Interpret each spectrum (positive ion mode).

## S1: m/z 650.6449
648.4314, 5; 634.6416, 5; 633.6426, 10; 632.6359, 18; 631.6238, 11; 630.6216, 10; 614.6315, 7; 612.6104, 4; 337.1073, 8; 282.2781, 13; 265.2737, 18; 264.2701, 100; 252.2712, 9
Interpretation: [M+H]+ of Cer 18:1;O2/24:0, C42H83NO3 (rule-based lipid annotation). tR 9.6 min.
Peak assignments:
632.6359 C42H82NO2+ (H2O lost)

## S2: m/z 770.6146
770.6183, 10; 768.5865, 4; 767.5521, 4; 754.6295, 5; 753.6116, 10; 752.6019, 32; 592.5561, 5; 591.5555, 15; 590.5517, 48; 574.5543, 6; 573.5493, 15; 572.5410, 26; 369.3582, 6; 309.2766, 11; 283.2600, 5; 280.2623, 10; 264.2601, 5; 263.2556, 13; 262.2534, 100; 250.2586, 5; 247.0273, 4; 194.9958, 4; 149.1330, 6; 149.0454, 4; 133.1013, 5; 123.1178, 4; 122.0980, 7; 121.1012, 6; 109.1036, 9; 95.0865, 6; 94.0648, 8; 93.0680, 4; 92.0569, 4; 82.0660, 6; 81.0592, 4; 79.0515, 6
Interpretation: Likely formula C44H83NO9 ([M+H]+, ion C44H84NO9+). Class: Sphingolipids. Confidence 0.93. tR 9.5 min.
Peak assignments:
82.0660 C5H8N+
94.0648 C6H8N+
95.0865 C7H11+
121.1012 C9H13+
123.1178 C9H15+
133.1013 C10H13+
149.1330 C11H17+
262.2534 C18H32N+
572.5410 C38H70NO2+ (C6H14O7 lost)
573.5493 C38H71NO2+•
590.5517 C38H72NO3+ (C6H12O6 lost)
752.6019 C44H82NO8+ (H2O lost)
770.6183 C44H84NO9+ precursor

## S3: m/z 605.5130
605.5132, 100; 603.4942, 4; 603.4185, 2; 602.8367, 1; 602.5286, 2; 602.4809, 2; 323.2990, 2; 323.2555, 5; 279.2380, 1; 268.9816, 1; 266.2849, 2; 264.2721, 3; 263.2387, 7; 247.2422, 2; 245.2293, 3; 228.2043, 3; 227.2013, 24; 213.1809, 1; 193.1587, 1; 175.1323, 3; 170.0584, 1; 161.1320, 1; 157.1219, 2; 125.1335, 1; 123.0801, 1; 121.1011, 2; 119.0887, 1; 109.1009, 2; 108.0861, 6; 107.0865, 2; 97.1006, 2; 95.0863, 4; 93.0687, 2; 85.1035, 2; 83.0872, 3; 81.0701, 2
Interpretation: Ion formula C36H70NaO5+; adduct and structure open. This ion alone may not settle the call. Confidence 0.95. tR 9.5 min.
Peak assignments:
81.0701 C6H9+
95.0863 C7H11+
97.1006 C7H13+
107.0865 C8H11+
109.1009 C8H13+
121.1011 C9H13+
123.0801 C8H11O+
125.1335 C9H17+
157.1219 C9H17O2+
161.1320 C12H17+
175.1323 C9H19O3+
193.1587 C13H21O+
227.2013 C14H27O2+
247.2422 C18H31+
323.2555 C18H36NaO3+
605.5132 C36H70NaO5+ precursor

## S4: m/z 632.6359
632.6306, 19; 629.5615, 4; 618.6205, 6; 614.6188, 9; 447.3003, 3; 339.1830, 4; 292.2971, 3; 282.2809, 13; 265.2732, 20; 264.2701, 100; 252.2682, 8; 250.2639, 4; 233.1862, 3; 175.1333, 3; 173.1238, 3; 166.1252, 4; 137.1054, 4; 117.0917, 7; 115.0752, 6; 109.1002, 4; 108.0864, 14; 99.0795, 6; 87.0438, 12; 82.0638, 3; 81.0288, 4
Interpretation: Fragments are those of a ceramide. Mass fits Cer 18:1;O2/24:0, C42H83NO3, as [M+H-H2O]+. tR 9.7 min.
Peak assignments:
87.0438 C4H7O2+
115.0752 C6H11O2+
117.0917 C6H13O2+
252.2682 C17H34N+
618.6205 C41H80NO2+ (CH2 lost)
632.6306 C42H82NO2+ precursor

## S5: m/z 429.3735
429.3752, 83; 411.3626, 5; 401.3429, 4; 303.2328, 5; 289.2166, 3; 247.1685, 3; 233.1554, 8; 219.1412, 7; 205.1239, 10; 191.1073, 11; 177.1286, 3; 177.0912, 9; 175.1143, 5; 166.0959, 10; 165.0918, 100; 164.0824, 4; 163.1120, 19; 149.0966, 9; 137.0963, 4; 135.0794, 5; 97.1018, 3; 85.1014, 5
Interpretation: Ion formula C29H49O2+; adduct and structure open. Class: Prenol lipids. Confidence 0.99. tR 9.6 min.
Possible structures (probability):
Cc1c(C)c2c(c(C)c1O)C=CC(C)(CCCC(C)CCCC(C)CCCC(C)C)O2 as [M+H]+: 0.12
Tocopherylquinone, CC1=C(C)C(=O)C(CCC(C)(O)CCCC(C)CCCC(C)CCCC(C)C)=C(C)C1=O as [M+H-H2O]+: 0.09
Cc1c(C)c2c(c(C)c1O)CCC(C)(CCCC(C)CCCC(C)CCCC(C)(C)O)O2 as [M+H-H2O]+: 0.04
13-hydroxy-alpha-tocopherol, Cc1c(C)c2c(c(C)c1O)CCC(C)(CCCC(C)CCCC(C)CCCC(C)CO)O2 as [M+H-H2O]+: 0.03
other: 0.72
Peak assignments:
85.1014 C6H13+
149.0966 C10H13O+
163.1120 C11H15O+
165.0918 C10H13O2+
177.0912 C11H13O2+
191.1073 C12H15O2+
303.2328 C20H31O2+ (C9H18 lost)
411.3626 C29H47O+ (H2O lost)
429.3752 C29H49O2+ precursor

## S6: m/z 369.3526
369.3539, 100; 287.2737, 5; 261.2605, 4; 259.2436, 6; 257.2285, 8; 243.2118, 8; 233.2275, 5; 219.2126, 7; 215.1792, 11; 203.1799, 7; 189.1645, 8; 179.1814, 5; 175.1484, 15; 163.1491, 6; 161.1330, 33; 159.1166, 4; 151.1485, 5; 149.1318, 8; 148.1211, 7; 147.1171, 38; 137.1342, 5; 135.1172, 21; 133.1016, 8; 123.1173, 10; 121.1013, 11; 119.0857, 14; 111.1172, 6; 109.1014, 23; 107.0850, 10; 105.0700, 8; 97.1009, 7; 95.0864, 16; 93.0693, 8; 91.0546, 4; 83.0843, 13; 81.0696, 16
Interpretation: Ion formula C27H45+; adduct and structure open. Class: Steroids and steroid derivatives. Confidence 1.00. tR 9.5 min.
Peak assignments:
81.0696 C6H9+
91.0546 C7H7+
93.0693 C7H9+
95.0864 C7H11+
97.1009 C7H13+
105.0700 C8H9+
107.0850 C8H11+
109.1014 C8H13+
111.1172 C8H15+
119.0857 C9H11+
121.1013 C9H13+
123.1173 C9H15+
133.1016 C10H13+
135.1172 C10H15+
147.1171 C11H15+
149.1318 C11H17+
151.1485 C11H19+
159.1166 C12H15+
161.1330 C12H17+
163.1491 C12H19+
175.1484 C13H19+ (C14H26 lost)
189.1645 C14H21+ (C13H24 lost)
203.1799 C15H23+ (C12H22 lost)
215.1792 C16H23+ (C11H22 lost)
233.2275 C17H29+ (C10H16 lost)
243.2118 C18H27+ (C9H18 lost)
287.2737 C21H35+ (C6H10 lost)
369.3539 C27H45+ precursor

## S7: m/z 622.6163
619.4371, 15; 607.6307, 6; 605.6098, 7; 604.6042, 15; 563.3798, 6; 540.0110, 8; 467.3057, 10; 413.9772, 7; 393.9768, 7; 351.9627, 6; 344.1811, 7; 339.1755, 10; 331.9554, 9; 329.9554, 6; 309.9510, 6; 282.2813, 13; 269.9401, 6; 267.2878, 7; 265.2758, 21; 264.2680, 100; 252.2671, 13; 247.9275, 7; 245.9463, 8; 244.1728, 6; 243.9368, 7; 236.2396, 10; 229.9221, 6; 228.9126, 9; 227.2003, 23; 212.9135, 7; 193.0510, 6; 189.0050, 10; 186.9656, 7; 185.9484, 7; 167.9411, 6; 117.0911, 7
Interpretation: Level 3: Cer 18:1;O2/22:0 | C40H79NO3 | [M+H]+. tR 9.5 min.
Peak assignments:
117.0911 C6H13O2+
227.2003 C14H27O2+
264.2680 C18H34N+
604.6042 C40H78NO2+ (H2O lost)

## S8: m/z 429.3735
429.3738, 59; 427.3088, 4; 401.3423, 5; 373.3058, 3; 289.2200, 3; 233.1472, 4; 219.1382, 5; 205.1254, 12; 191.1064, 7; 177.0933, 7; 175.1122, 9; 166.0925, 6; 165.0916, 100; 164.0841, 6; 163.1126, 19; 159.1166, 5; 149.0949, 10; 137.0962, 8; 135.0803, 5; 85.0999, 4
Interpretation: Ion formula C29H49O2+; adduct and structure open. Class: Prenol lipids. Confidence 0.98. tR 9.6 min.
Possible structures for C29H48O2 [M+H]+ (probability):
Cc1c(C)c2c(c(C)c1O)CCC(C)(C=CCC(C)CCCC(C)CCCC(C)C)O2: 0.26
other: 0.74
Peak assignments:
135.0803 C9H11O+
137.0962 C9H13O+
159.1166 C12H15+
163.1126 C11H15O+
165.0916 C10H13O2+
175.1122 C12H15O+
191.1064 C12H15O2+
219.1382 C14H19O2+
401.3423 C27H45O2+ (C2H4 lost)
429.3738 C29H49O2+ precursor

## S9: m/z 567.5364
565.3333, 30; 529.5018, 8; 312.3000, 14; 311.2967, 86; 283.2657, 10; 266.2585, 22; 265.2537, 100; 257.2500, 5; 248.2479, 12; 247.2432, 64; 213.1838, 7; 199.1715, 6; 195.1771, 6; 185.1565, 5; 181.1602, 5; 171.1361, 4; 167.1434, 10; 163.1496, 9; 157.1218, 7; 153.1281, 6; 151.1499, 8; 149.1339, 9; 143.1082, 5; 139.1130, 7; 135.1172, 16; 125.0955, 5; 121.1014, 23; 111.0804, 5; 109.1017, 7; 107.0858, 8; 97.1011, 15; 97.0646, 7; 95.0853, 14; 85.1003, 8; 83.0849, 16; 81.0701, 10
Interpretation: Ion formula C36H71O4+; adduct and structure open. Class: Fatty Acyls. Confidence 0.97. tR 9.8 min.
Peak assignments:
81.0701 C6H9+
83.0849 C6H11+
85.1003 C6H13+
95.0853 C7H11+
97.0646 C6H9O+
97.1011 C7H13+
107.0858 C8H11+
109.1017 C8H13+
111.0804 C7H11O+
121.1014 C9H13+
125.0955 C8H13O+
135.1172 C10H15+
153.1281 C10H17O+
157.1218 C9H17O2+
167.1434 C11H19O+
247.2432 C18H31+
265.2537 C18H33O+

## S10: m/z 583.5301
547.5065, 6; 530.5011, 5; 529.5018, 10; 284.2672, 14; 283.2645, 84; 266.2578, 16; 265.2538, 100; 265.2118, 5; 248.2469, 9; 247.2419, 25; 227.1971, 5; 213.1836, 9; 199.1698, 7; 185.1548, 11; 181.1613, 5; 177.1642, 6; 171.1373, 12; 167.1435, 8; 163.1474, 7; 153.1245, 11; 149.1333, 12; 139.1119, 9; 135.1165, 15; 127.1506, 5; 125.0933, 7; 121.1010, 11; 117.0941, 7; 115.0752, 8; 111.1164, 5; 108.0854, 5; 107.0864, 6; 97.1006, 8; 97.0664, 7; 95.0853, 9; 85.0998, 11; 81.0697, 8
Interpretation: Likely formula C36H70O5 ([M+H]+, ion C36H71O5+). Class: Fatty Acyls. Confidence 0.94. tR 9.4 min.
Possible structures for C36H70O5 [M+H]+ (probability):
12-(12-hydroxyoctadecanoyloxy)octadecanoic acid, CCCCCCC(O)CCCCCCCCCCC(=O)OC(CCCCCC)CCCCCCCCCCC(=O)O: 0.13
12-(7-hydroxyoctadecanoyloxy)octadecanoic acid, CCCCCCCCCCCC(O)CCCCCC(=O)OC(CCCCCC)CCCCCCCCCCC(=O)O: 0.06
other: 0.81
Peak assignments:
81.0697 C6H9+
95.0853 C7H11+
97.1006 C7H13+
107.0864 C8H11+
111.1164 C8H15+
115.0752 C6H11O2+
121.1010 C9H13+
135.1165 C10H15+
139.1119 C9H15O+
149.1333 C11H17+
167.1435 C11H19O+
171.1373 C10H19O2+
177.1642 C13H21+
185.1548 C11H21O2+
199.1698 C12H23O2+
247.2419 C18H31+
265.2538 C18H33O+
283.2645 C18H35O2+

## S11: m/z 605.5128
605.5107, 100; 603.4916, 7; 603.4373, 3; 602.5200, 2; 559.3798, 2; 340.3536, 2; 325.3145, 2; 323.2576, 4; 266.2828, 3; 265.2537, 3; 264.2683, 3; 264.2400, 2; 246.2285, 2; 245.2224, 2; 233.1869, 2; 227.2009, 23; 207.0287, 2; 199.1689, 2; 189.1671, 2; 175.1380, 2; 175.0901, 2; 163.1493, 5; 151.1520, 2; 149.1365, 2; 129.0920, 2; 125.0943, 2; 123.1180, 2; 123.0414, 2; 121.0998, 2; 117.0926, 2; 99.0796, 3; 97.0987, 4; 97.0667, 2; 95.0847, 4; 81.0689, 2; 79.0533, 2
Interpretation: Ion formula C36H70NaO5+; adduct and structure open. This ion alone may not settle the call. Confidence 0.96. tR 9.5 min.
Peak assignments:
95.0847 C7H11+
99.0796 C6H11O+
123.0414 C5H8NaO2+
123.1180 C9H15+
125.0943 C6H14NaO+
129.0920 C7H13O2+
163.1493 C12H19+
199.1689 C12H23O2+
227.2009 C14H27O2+
265.2537 C18H33O+
323.2576 C20H35O3+
605.5107 C36H70NaO5+ precursor

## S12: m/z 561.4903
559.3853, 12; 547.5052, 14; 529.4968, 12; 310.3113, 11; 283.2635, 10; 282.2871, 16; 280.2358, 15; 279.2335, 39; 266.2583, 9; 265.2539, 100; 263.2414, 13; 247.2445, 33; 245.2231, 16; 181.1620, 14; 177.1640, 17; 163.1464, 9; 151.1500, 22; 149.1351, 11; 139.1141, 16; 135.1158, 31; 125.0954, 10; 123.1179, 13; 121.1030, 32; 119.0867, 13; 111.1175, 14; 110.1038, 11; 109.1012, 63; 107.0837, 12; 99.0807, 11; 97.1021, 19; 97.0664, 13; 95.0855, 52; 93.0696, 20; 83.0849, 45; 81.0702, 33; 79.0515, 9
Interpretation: Ion formula C36H65O4+; adduct and structure open. Confidence 0.99. tR 9.8 min.
Peak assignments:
81.0702 C6H9+
83.0849 C6H11+
93.0696 C7H9+
95.0855 C7H11+
97.1021 C7H13+
99.0807 C6H11O+
109.1012 C8H13+
111.1175 C8H15+
119.0867 C9H11+
123.1179 C9H15+
125.0954 C8H13O+
177.1640 C13H21+
265.2539 C18H33O+
283.2635 C18H35O2+

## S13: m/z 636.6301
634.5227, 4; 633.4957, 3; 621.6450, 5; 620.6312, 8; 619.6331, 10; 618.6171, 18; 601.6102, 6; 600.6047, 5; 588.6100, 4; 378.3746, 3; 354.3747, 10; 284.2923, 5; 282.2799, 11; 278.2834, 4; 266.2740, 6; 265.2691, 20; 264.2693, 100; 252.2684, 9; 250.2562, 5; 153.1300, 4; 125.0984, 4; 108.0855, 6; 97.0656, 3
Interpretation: Fragments are those of a ceramide. Mass fits Cer 18:1;O2/23:0, C41H81NO3, as [M+H]+. tR 9.6 min.
Peak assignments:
252.2684 C17H34N+
264.2693 C18H34N+
282.2799 C18H36NO+
354.3747 C23H48NO+
588.6100 C40H78NO+ (CH4O2 lost)
618.6171 C41H80NO2+ (H2O lost)

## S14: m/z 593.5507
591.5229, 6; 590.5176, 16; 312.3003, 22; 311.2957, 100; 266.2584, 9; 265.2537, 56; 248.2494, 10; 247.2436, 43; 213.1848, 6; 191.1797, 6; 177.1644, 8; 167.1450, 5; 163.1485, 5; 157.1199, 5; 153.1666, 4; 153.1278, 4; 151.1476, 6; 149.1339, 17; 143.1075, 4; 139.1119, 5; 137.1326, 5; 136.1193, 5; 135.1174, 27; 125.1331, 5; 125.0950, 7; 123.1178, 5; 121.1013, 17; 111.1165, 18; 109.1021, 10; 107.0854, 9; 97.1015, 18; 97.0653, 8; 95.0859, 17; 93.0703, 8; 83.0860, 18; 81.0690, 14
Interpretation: Ion formula C38H73O4+; adduct and structure open. Class: Fatty Acyls. Confidence 0.99. tR 9.9 min.
Peak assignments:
83.0860 C6H11+
93.0703 C7H9+
95.0859 C7H11+
97.0653 C6H9O+
97.1015 C7H13+
107.0854 C8H11+
109.1021 C8H13+
111.1165 C8H15+
121.1013 C9H13+
123.1178 C9H15+
125.1331 C9H17+
135.1174 C10H15+
137.1326 C10H17+
139.1119 C9H15O+
143.1075 C8H15O2+
151.1476 C11H19+
163.1485 C12H19+
177.1644 C13H21+
191.1797 C14H23+
213.1848 C13H25O2+
265.2537 C18H33O+
311.2957 C20H39O2+

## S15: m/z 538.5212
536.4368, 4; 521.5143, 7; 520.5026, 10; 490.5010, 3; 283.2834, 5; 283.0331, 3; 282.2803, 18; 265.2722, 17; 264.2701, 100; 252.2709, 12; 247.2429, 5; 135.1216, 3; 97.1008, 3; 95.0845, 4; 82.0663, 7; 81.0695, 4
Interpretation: Cer 18:1;O2/16:0, C34H67NO3, [M+H]+; ceramide by its class-specific fragments. tR 9.8 min.
Peak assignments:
247.2429 C18H31+
282.2803 C18H36NO+

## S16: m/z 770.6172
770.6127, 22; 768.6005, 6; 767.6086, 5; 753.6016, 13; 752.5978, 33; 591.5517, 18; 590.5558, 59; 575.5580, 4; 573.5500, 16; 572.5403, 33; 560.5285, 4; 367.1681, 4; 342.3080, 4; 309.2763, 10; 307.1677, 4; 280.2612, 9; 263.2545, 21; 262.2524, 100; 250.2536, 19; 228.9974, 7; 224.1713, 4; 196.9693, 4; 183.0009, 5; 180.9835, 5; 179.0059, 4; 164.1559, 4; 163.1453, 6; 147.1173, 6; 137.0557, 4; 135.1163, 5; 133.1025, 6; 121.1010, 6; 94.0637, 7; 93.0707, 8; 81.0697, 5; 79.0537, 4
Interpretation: Lipid HexCer 38:2;O3 (C44H83NO9, [M+H]+); chains and positions are not fixed. Confidence 0.92. tR 9.4 min.
Peak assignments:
79.0537 C6H7+
81.0697 C6H9+
93.0707 C7H9+
121.1010 C9H13+
135.1163 C10H15+
147.1173 C11H15+
228.9974 C8H5O8+
250.2536 C17H32N+
262.2524 C18H32N+
572.5403 C38H70NO2+ (C6H14O7 lost)
573.5500 C38H71NO2+•
575.5580 C42H71+ (C2H13NO9 lost)
591.5517 C42H71O+ (C2H13NO8 lost)
770.6127 C44H84NO9+ precursor

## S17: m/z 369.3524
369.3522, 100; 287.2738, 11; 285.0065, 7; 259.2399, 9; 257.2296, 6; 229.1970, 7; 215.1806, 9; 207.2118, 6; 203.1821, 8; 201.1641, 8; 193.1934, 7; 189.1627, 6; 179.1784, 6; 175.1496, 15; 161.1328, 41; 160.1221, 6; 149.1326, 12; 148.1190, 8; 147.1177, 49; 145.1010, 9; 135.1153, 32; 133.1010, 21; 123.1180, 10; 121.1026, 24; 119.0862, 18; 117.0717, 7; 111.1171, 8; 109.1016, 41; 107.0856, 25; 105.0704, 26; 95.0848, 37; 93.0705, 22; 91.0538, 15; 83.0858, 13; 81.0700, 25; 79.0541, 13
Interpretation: Ion formula C27H45+; adduct and structure open. Class: Steroids and steroid derivatives. Confidence 1.00. tR 9.5 min.
Peak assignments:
79.0541 C6H7+
81.0700 C6H9+
83.0858 C6H11+
91.0538 C7H7+
93.0705 C7H9+
95.0848 C7H11+
105.0704 C8H9+
107.0856 C8H11+
109.1016 C8H13+
111.1171 C8H15+
119.0862 C9H11+
133.1010 C10H13+
145.1010 C11H13+
147.1177 C11H15+
149.1326 C11H17+
161.1328 C12H17+
201.1641 C15H21+ (C12H24 lost)
207.2118 C15H27+ (C12H18 lost)
215.1806 C16H23+ (C11H22 lost)
287.2738 C21H35+ (C6H10 lost)
369.3522 C27H45+ precursor

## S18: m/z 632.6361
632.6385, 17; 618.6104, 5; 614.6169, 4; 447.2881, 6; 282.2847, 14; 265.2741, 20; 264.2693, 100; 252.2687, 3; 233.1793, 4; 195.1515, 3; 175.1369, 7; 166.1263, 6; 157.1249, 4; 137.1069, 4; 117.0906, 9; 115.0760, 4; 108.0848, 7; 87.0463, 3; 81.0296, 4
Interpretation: Level 3: Cer 18:1;O2/24:0 | C42H83NO3 | [M+H-H2O]+. tR 9.8 min.
Peak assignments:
115.0760 C6H11O2+
117.0906 C6H13O2+
264.2693 C18H34N+
632.6385 C42H82NO2+ precursor

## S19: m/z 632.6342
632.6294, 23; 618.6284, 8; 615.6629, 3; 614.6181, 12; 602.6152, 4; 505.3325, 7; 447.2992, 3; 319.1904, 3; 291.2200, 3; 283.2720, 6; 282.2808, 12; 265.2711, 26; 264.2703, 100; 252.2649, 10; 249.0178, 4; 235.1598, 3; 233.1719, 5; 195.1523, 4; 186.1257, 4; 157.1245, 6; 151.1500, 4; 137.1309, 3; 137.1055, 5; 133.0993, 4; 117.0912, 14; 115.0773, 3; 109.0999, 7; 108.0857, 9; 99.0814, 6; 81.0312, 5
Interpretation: ceramide; Cer 18:1;O2/24:0; C42H83NO3; [M+H-H2O]+. Double-bond positions are not determined. tR 9.8 min.
Peak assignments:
99.0814 C6H11O+
117.0912 C6H13O2+
632.6294 C42H82NO2+ precursor

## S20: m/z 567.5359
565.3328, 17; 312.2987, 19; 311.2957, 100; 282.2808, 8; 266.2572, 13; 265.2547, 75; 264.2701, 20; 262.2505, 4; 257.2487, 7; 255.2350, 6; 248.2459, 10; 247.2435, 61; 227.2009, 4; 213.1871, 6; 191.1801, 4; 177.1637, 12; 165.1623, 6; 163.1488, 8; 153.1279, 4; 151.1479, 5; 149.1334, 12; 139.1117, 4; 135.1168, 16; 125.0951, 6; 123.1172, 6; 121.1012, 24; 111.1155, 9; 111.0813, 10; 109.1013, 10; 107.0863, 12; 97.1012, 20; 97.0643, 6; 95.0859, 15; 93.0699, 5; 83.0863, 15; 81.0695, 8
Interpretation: Ion formula C36H71O4+; adduct and structure open. Class: Fatty Acyls. Confidence 0.97. tR 9.9 min.
Peak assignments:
81.0695 C6H9+
83.0863 C6H11+
93.0699 C7H9+
95.0859 C7H11+
97.0643 C6H9O+
97.1012 C7H13+
107.0863 C8H11+
109.1013 C8H13+
111.0813 C7H11O+
121.1012 C9H13+
123.1172 C9H15+
135.1168 C10H15+
149.1334 C11H17+
151.1479 C11H19+
163.1488 C12H19+
177.1637 C13H21+
257.2487 C16H33O2+
311.2957 C20H39O2+

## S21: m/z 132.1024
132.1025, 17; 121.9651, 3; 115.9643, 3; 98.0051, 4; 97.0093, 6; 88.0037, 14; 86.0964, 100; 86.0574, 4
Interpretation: Likely formula C6H13NO2 ([M+H]+, ion C6H14NO2+). Class: Carboxylic acids and derivatives. Confidence 0.98. tR 9.4 min.
Possible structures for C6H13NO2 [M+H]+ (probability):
Leucine, CC(C)CC(N)C(=O)O: 0.13
Isoleucine, CCC(C)C(N)C(=O)O: 0.06
Norleucine, CCCCC(N)C(=O)O: 0.04
other: 0.77
Peak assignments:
86.0964 C5H12N+ (CH2O2 lost)
132.1025 C6H14NO2+ precursor

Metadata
Organism or sample type: Homo sapiens
Instrument: maXis
Sample: treatment: antibiotic use: <1 month; clinical group: rotavirus vaccine responder; material: stool; extract: 90% ethanol; cesarean delivery: No
Project: CMI - UVA Fecal Metabolomics Rotavirus Dataset
Repository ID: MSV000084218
